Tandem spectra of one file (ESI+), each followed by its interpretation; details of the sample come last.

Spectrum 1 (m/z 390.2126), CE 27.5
69.0707	99	C5H9+
79.0549	77	C6H7+
85.0291	153	C4H5O2+
91.0548	357	C7H7+
105.0704	308	C8H9+
119.0859	267	C9H11+
133.1014	999	C10H13+
137.0600	70	C8H9O2+
147.1169	188	C11H15+
151.0757	96	C9H11O2+
167.0707	122
168.0739	72
175.1121	123	C12H15O+
193.1226	974	C12H17O2+ (C6H15NO6 lost)
Interpretation: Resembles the [M+NH4]+ spectrum of 2-[2-[(Z)-pent-2-enyl]-3-[3,4,5-trihydroxy-6-(hydroxymethyl)oxan-2-yl]oxycyclopentyl]acetic acid (CCC=CCC1C(CC(=O)O)CCC1OC1OC(CO)C(O)C(O)C1O, m/z 392.2279); the precursor differs by -H2. So [M+NH4]+ of C18H28O8. The scaffold is a hypothesis.

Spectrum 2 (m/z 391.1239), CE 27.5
69.0343	495	C4H5O+
81.0342	670	C5H5O+
85.0291	633	C4H5O2+
97.0291	217	C5H5O2+
99.0446	148	C5H7O2+
103.0395	399	C4H7O3+
109.0290	549	C6H5O2+
111.0446	117	C6H7O2+
127.0393	999	C6H7O3+
145.0497	379	C6H9O4+
149.0234	325	C8H5O3+
169.0501	151	C8H9O4+
187.0605	324	C8H11O5+
229.0707	312	C10H13O6+ (C6H10O5 lost)
Interpretation: Likely formula C16H22O11 ([M+H]+, ion C16H23O11+). (p = 0.81).

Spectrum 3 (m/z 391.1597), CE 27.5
69.0343	215	C4H5O+
71.0499	248	C4H7O+
81.0342	254	C5H5O+
85.0291	492	C4H5O2+
87.0083	235	C3H3O3+
97.0289	169	C5H5O2+
107.0859	588	C8H11+
109.0290	174	C6H5O2+
125.0963	999	C8H13O+
127.0392	297	C6H7O3+
143.1067	885	C8H15O2+
145.0496	146	C6H9O4+
149.0233	144	C8H5O3+
159.0291	147	C6H7O5+
Interpretation: Composition C17H27O10+; not identified further. (p = 0.99).

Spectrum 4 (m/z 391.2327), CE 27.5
81.0706	278	C6H9+
85.0291	318	C4H5O2+
95.0861	369	C7H11+
105.0705	328	C8H9+
116.0169	187
119.0859	579	C9H11+
133.1014	353	C10H13+
147.0442	292	C9H7O2+
149.0234	525	C8H5O3+
162.0222	214
175.1484	999	C13H19+
193.1589	653	C13H21O+ (C6H14O7 lost)
211.1695	212	C13H23O2+ (C6H12O6 lost)
229.1801	561	C13H25O3+ (C6H10O5 lost)
Interpretation: Likely formula C19H34O8 ([M+H]+, ion C19H35O8+). (p = 0.96).

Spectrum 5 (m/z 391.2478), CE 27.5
67.0550	450	C5H7+
81.0706	388	C6H9+
95.0497	371	C6H7O+
95.0861	512	C7H11+
107.0860	470	C8H11+
109.1015	999	C8H13+
119.0857	462	C9H11+
133.1012	423	C10H13+
135.0804	641	C9H11O+
139.0390	409	C7H7O3+
149.0234	876	C8H5O3+
159.1170	361	C12H15+
299.2005	575	C20H27O2+ (C3H8O3 lost)
373.2392	519	C23H33O4+ (H2O lost)
Interpretation: Composition C23H35O5+; not identified further. (p = 0.99).

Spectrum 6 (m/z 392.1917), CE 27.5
85.0291	91	C4H5O2+
86.0973	65
91.0548	45	C7H7+
107.0496	332	C7H7O+
119.0492	51	C8H7O+
135.0806	96	C9H11O+
147.0443	195	C9H7O2+
163.0755	319	C10H11O2+
167.0705	830	C9H11O3+
195.1018	255	C11H15O3+ (C6H15NO6 lost)
213.1123	999	C11H17O4+ (C6H13NO5 lost)
Interpretation: Composition C17H30NO9+; not identified further. (p = 1.00).

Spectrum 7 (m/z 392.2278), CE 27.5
69.0343	234	C4H5O+
70.0660	303	C4H8N+
81.0706	400	C6H9+
84.0815	482	C5H10N+
85.0291	410	C4H5O2+
93.0705	359	C7H9+
95.0860	160	C7H11+
107.0859	148	C8H11+
121.1014	143	C9H13+
194.1543	233	C12H20NO+ (C6H14O7 lost)
212.1647	764	C12H22NO2+ (C6H12O6 lost)
230.1746	164
374.2170	488	C18H32NO7+ (H2O lost)
392.2281	999	precursor
Interpretation: Best ion formula, uncertain: C18H34NO8+. (p = 0.86).

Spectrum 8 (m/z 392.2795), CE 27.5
55.0550	147	C4H7+
67.0551	143	C5H7+
81.0706	211	C6H9+
93.0703	185	C7H9+
95.0861	639	C7H11+
105.0703	156	C8H9+
107.0860	289	C8H11+
109.1017	212	C8H13+
119.0858	210	C9H11+
121.1014	211	C9H13+
133.1013	145	C10H13+
135.1166	161	C10H15+
155.0105	165
301.2161	999	C20H29O2+ (C3H9NO2 lost)
Interpretation: Likely formula C23H34O4 ([M+NH4]+, ion C23H38NO4+). Class: Prenol lipids. (p = 0.99).

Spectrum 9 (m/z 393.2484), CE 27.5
81.0706	385	C6H9+
85.0292	177	C4H5O2+
85.0655	350	C5H9O+
93.0704	337	C7H9+
95.0861	548	C7H11+
105.0340	185	C7H5O+
107.0859	437	C8H11+
109.1016	384	C8H13+
121.1015	487	C9H13+
135.1170	212	C10H15+
146.0602	966
177.1639	999	C13H21+
195.1746	488	C13H23O+ (C6H14O7 lost)
231.1956	654	C13H27O3+ (C6H10O5 lost)
Interpretation: Likely formula C19H36O8 ([M+H]+, ion C19H37O8+). Class: Prenol lipids. (p = 0.94).

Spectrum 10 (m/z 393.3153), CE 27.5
81.0706	328	C6H9+
95.0861	504	C7H11+
99.0810	323	C6H11O+
105.0703	290	C8H9+
107.0860	410	C8H11+
119.0859	414	C9H11+
121.1015	272	C9H13+
145.1013	414	C11H13+
187.1484	683	C14H19+
203.1434	262	C14H19O+ (C14H22 lost)
203.1796	263	C15H23+ (C13H18O lost)
243.1748	333	C17H23O+ (C11H18 lost)
375.3053	265	C28H39+ (H2O lost)
393.3151	999	precursor
Interpretation: Composition C28H41O+; not identified further. (p = 0.98).

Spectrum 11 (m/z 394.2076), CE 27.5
72.0816	273
81.0707	117	C6H9+
84.0451	77
85.0290	81	C4H5O2+
86.0971	140
109.0655	73	C7H9O+
120.0810	251
137.0598	999	C8H9O2+
161.0963	66	C11H13O+
166.0867	73	C9H12NO2+
177.0547	64	C10H9O3+
179.1067	454	C11H15O2+
197.1173	820	C11H17O3+ (C6H15NO6 lost)
201.1241	67
Interpretation: Composition C17H32NO9+; not identified further. (p = 0.98).

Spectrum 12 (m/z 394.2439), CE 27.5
67.0551	137	C5H7+
69.0707	128	C5H9+
81.0706	388	C6H9+
85.0291	235	C4H5O2+
93.0705	159	C7H9+
95.0861	554	C7H11+
105.0705	129	C8H9+
119.0859	271	C9H11+
133.1011	199	C10H13+
135.1169	145	C10H15+
137.1327	135	C10H17+
161.1327	663	C12H17+
179.1432	999	C12H19O+
197.1539	500	C12H21O2+ (C6H15NO6 lost)
Interpretation: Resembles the [M+NH4]+ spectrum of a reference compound (CC(=O)CCC1=C(C)C(OC2OC(CO)C(O)C(O)C2O)C(O)CC1(C)C, m/z 406.2435); the precursor differs by -C. Likely C18H32O8, observed as [M+NH4]+. The link is tentative.

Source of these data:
Species named by the depositors: Solidago canadensis
Instrument: Q Exactive
Study: Reference metabolome of Solidago canadensis, several tissues, redundant spectra removed
